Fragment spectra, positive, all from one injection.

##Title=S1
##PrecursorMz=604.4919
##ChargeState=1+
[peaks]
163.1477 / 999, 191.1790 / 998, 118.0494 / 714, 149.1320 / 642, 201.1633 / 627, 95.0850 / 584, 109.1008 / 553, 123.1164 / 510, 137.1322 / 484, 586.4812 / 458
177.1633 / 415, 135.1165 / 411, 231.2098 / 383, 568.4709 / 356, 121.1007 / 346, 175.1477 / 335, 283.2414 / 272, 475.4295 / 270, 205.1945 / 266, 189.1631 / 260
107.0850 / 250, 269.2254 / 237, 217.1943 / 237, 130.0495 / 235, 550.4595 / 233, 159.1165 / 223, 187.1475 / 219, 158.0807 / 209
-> C37H66NO5+; most likely C37H65NO5 as [M+H]+. No structure assigned. Class: Prenol lipids. Observed at 1204 s.
Peak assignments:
95.0850 C7H11+
107.0850 C8H11+
109.1008 C8H13+
118.0494 C4H8NO3+
121.1007 C9H13+
123.1164 C9H15+
130.0495 C5H8NO3+
135.1165 C10H15+
137.1322 C10H17+
149.1320 C11H17+
158.0807 C7H12NO3+
159.1165 C12H15+
163.1477 C12H19+
175.1477 C13H19+
177.1633 C13H21+
187.1475 C14H19+
189.1631 C14H21+
191.1790 C14H23+
201.1633 C15H21+
205.1945 C15H25+
217.1943 C16H25+
231.2098 C17H27+
269.2254 C20H29+
283.2414 C21H31+
475.4295 C35H55+
550.4595 C37H60NO2+ (3 H2O lost)
568.4709 C37H62NO3+ (2 H2O lost)
586.4812 C37H64NO4+ (H2O lost)

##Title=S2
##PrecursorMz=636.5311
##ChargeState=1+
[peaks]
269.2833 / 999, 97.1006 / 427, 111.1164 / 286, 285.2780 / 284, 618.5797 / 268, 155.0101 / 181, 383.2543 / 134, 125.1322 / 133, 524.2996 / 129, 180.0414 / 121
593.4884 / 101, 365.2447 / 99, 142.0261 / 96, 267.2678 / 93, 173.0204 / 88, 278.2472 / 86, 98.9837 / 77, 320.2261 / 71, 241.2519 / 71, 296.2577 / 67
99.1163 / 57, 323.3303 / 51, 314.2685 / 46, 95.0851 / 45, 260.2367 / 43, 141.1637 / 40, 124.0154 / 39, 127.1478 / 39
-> Lipid PE O-30:0 (C35H74NO6P, [M+H]+); chains and positions are not fixed. Observed at 1275 s.
Peak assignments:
95.0851 C7H11+
97.1006 C7H13+
98.9837 H4O4P+
99.1163 C7H15+
111.1164 C8H15+
125.1322 C9H17+
142.0261 C2H9NO4P+
155.0101 C3H8O5P+
173.0204 C3H10O6P+
180.0414 C5H11NO4P+
241.2519 C16H33O+
260.2367 C18H30N+
267.2678 C18H35O+
269.2833 C18H37O+
278.2472 C18H32NO+
285.2780 C18H37O2+
296.2577 C18H34NO2+
314.2685 C18H36NO3+
323.3303 C22H43O+
365.2447 C18H38O5P+
383.2543 C18H40O6P+
593.4884 C33H70O6P+ (C2H5N lost)

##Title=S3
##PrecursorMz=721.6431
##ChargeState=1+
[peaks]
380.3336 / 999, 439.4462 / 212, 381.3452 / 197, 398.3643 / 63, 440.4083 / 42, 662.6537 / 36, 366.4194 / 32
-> Unassigned. Observed at 1276 s.

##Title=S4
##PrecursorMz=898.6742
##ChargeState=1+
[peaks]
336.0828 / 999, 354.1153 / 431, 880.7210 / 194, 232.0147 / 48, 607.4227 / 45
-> No confident match or formula. Observed at 1241 s.

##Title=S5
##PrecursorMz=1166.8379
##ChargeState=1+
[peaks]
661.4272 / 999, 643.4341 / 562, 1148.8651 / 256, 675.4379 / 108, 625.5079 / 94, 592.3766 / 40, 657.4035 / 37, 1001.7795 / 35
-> No annotation. Observed at 1209 s.

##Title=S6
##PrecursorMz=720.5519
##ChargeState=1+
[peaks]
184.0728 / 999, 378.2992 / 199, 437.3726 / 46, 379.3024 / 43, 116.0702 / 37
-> Lipid: PC 31:0 (C39H78NO8P, [M+H]+). Observed at 1163 s.
Peak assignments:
184.0728 C5H15NO4P+
378.2992 C23H40NO3+
437.3726 C24H54O4P+

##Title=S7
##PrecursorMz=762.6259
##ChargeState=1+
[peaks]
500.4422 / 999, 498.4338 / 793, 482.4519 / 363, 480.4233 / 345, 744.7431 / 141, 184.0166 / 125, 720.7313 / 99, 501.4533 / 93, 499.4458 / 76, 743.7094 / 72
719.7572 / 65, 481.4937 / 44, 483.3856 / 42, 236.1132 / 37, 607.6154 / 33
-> Unknown. Observed at 1227 s.

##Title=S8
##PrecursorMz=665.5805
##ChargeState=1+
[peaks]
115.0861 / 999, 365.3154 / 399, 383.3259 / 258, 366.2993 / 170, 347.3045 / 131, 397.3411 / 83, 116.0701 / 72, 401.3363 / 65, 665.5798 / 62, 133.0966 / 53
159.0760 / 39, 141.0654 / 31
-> C40H77N2O5+; most likely C40H76N2O5 as [M+H]+. No structure assigned. Observed at 1224 s.
Candidates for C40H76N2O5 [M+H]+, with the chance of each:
CCCCCCCCC=CCCCCCCCC(=O)OC(CCCCCCCCCCCCCC)CC(=O)NC(CCCN)C(=O)O (in silico), p=18%
CCCCCCCCC=CCCCCCCCC(=O)OC(CCCCCCCC)CCCCCCCC(=O)NC(CCCN)C(=O)O, p=9%
something else, p=73%
Peak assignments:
115.0861 C5H11N2O+
116.0701 C5H10NO2+
133.0966 C5H13N2O2+
347.3045 C22H39N2O+
365.3154 C22H41N2O2+
366.2993 C22H40NO3+
383.3259 C22H43N2O3+
397.3411 C23H45N2O3+
401.3363 C22H45N2O4+
665.5798 precursor

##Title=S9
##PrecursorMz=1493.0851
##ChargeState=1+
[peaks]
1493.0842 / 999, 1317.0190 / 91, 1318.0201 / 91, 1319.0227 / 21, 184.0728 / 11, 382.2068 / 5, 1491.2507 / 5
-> Not annotated. Observed at 1198 s.

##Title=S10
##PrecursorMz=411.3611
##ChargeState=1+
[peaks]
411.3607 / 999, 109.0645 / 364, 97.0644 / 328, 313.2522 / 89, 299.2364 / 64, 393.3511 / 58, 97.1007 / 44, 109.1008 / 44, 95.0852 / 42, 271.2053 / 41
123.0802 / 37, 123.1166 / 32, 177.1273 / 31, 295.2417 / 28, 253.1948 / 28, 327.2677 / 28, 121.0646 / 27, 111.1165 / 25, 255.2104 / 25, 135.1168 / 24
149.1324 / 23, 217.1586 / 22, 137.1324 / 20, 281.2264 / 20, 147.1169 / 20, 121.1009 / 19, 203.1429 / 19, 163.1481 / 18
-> C29H47O+; most likely C29H46O as [M+H]+. No structure assigned. Observed at 1114 s.
Candidates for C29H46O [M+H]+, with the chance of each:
Stigmasta-4,22-dien-3-one, CCC(C=CC(C)C1CCC2C3CCC4=CC(=O)CCC4(C)C3CCC12C)C(C)C, p=21%
C=C(CCC(C)C1CCC2C3CCC4=CC(=O)CCC4(C)C3CCC12C)C(C)CC, p=3%
something else, p=76%
Peak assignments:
95.0852 C7H11+
97.0644 C6H9O+
97.1007 C7H13+
109.0645 C7H9O+
109.1008 C8H13+
111.1165 C8H15+
121.0646 C8H9O+
121.1009 C9H13+
123.0802 C8H11O+
123.1166 C9H15+
135.1168 C10H15+
137.1324 C10H17+
147.1169 C11H15+
149.1324 C11H17+
163.1481 C12H19+
177.1273 C12H17O+
203.1429 C14H19O+
217.1586 C15H21O+
253.1948 C19H25+
255.2104 C19H27+
271.2053 C19H27O+
281.2264 C21H29+
295.2417 C22H31+
299.2364 C21H31O+
313.2522 C22H33O+ (C7H14 lost)
327.2677 C23H35O+ (C6H12 lost)
393.3511 C29H45+ (H2O lost)
411.3607 precursor

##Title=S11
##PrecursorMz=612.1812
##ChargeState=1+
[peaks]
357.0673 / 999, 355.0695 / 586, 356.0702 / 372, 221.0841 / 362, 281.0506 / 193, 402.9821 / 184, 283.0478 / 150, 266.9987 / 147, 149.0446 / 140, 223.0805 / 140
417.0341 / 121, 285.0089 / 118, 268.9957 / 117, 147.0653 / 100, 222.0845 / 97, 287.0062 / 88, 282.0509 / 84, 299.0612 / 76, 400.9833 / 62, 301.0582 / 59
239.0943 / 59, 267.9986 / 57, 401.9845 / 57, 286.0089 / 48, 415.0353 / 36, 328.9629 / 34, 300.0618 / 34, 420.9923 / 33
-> Unassigned. Observed at 1247 s.

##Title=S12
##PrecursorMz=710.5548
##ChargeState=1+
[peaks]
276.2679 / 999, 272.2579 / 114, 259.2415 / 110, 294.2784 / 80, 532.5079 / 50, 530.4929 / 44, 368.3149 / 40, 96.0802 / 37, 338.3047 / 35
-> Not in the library, but it fragments like HexCer 34:3;O2 offset by +14.0157 = +CH2. (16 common, 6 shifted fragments) Ion C41H76NO8+, neutral C41H75NO8. Reads as one more CH2 (methylated form or homolog). Treat the relationship as a lead only. Observed at 1117 s.
Peak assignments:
259.2415 C19H31+
272.2579 C16H34NO2+
276.2679 C19H34N+
294.2784 C19H36NO+
338.3047 C21H40NO2+
368.3149 C22H42NO3+
530.4929 C35H64NO2+
532.5079 C35H66NO2+

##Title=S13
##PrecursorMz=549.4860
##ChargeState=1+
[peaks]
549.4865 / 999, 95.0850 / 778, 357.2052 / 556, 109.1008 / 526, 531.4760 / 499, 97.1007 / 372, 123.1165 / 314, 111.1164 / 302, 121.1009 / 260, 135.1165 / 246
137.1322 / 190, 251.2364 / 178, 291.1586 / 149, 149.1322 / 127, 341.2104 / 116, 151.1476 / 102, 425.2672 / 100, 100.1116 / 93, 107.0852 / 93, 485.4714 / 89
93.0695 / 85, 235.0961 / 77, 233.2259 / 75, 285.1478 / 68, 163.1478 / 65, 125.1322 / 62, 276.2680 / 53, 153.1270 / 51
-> Composition C35H65O4+; not identified further. Observed at 1127 s.
Peak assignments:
93.0695 C7H9+
95.0850 C7H11+
97.1007 C7H13+
107.0852 C8H11+
109.1008 C8H13+
111.1164 C8H15+
121.1009 C9H13+
123.1165 C9H15+
125.1322 C9H17+
135.1165 C10H15+
137.1322 C10H17+
149.1322 C11H17+
151.1476 C11H19+
153.1270 C10H17O+
163.1478 C12H19+
233.2259 C17H29+
251.2364 C17H31O+
485.4714 C34H61O+ (CH2O2 + H2O lost)
531.4760 C35H63O3+ (H2O lost)
549.4865 precursor

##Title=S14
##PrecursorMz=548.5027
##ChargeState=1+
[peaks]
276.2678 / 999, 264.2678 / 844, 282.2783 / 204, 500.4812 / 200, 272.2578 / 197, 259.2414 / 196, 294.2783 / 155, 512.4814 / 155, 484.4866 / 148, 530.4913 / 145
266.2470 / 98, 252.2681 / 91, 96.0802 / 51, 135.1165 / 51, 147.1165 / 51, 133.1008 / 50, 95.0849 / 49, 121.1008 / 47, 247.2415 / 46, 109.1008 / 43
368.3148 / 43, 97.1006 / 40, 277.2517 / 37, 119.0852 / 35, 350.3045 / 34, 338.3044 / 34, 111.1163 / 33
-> Lipid: Cer 35:3;O2 (C35H65NO3, [M+H]+). Observed at 1195 s.
Peak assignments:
95.0849 C7H11+
96.0802 C6H10N+
109.1008 C8H13+
121.1008 C9H13+
133.1008 C10H13+
135.1165 C10H15+
147.1165 C11H15+
247.2415 C18H31+
252.2681 C17H34N+
259.2414 C19H31+
264.2678 C18H34N+
266.2470 C17H32NO+
272.2578 C16H34NO2+
276.2678 C19H34N+
282.2783 C18H36NO+
294.2783 C19H36NO+
368.3148 C22H42NO3+
484.4866 C34H62N+ (CH2O2 + H2O lost)
500.4812 C34H62NO+ (CH4O2 lost)
512.4814 C35H62NO+ (2 H2O lost)
530.4913 C35H64NO2+ (H2O lost)

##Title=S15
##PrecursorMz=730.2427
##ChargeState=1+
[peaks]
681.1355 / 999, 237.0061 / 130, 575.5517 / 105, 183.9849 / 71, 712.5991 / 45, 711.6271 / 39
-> No annotation. Observed at 1146 s.

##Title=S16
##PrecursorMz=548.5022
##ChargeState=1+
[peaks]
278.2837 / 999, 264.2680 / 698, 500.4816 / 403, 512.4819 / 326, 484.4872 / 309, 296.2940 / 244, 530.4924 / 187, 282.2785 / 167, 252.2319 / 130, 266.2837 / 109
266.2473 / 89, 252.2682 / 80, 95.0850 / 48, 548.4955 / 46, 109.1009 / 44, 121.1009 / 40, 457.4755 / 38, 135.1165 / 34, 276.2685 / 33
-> Level 3: Cer 35:3;O2 | C35H65NO3 | [M+H]+. Observed at 1211 s.
Peak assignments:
95.0850 C7H11+
109.1009 C8H13+
121.1009 C9H13+
252.2319 C16H30NO+
252.2682 C17H34N+
264.2680 C18H34N+
266.2473 C17H32NO+
266.2837 C18H36N+
278.2837 C19H36N+
282.2785 C18H36NO+
296.2940 C19H38NO+
484.4872 C34H62N+ (CH2O2 + H2O lost)
500.4816 C34H62NO+ (CH4O2 lost)
512.4819 C35H62NO+ (2 H2O lost)
530.4924 C35H64NO2+ (H2O lost)

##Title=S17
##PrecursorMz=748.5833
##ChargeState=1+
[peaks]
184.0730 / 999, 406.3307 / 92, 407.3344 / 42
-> Level 3: PC 33:0 | C41H82NO8P | [M+H]+. Observed at 1274 s.
Peak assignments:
184.0730 C5H15NO4P+
406.3307 C25H44NO3+

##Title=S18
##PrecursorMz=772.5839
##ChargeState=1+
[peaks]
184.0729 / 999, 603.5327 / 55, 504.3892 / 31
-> Composition C43H83NO8P+; not identified further. Observed at 1260 s.
Peak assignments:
184.0729 C5H15NO4P+
603.5327 C39H71O4+

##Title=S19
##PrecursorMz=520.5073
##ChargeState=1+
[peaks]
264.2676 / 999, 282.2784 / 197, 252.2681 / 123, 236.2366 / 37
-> Composition C34H66NO2+; not identified further. Observed at 1272 s.
Peak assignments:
252.2681 C17H34N+
264.2676 C18H34N+
282.2784 C18H36NO+

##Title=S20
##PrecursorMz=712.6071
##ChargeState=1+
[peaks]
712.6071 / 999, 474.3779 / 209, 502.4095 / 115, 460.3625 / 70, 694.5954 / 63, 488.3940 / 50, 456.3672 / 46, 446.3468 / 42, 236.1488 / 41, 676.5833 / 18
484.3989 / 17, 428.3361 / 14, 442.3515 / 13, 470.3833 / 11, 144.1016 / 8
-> DGTS or DGTA betaine lipid; DGTS 32:0; C42H81NO7; [M+H]+. Sum composition; the individual chains are not resolved. Observed at 1280 s.
Peak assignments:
236.1488 C10H22NO5+
428.3361 C24H46NO5+
442.3515 C25H48NO5+
446.3468 C24H48NO6+
456.3672 C26H50NO5+
460.3625 C25H50NO6+
470.3833 C27H52NO5+
474.3779 C26H52NO6+
484.3989 C28H54NO5+
488.3940 C27H54NO6+
502.4095 C28H56NO6+
676.5833 C42H78NO5+ (2 H2O lost)
694.5954 C42H80NO6+ (H2O lost)
712.6071 precursor

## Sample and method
Source given for the study: soil microbial community
Acquired on: LTQ Orbitrap Velos Pro
Study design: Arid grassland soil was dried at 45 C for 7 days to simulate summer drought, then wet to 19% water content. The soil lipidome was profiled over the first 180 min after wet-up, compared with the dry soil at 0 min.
Run details: method: LC-MS/MS positive mode, reversed-phase lipidomics; time: 90 min after wet-up; treatment: rewetting with water to 19% gravimetric water; material: arid grassland soil
Data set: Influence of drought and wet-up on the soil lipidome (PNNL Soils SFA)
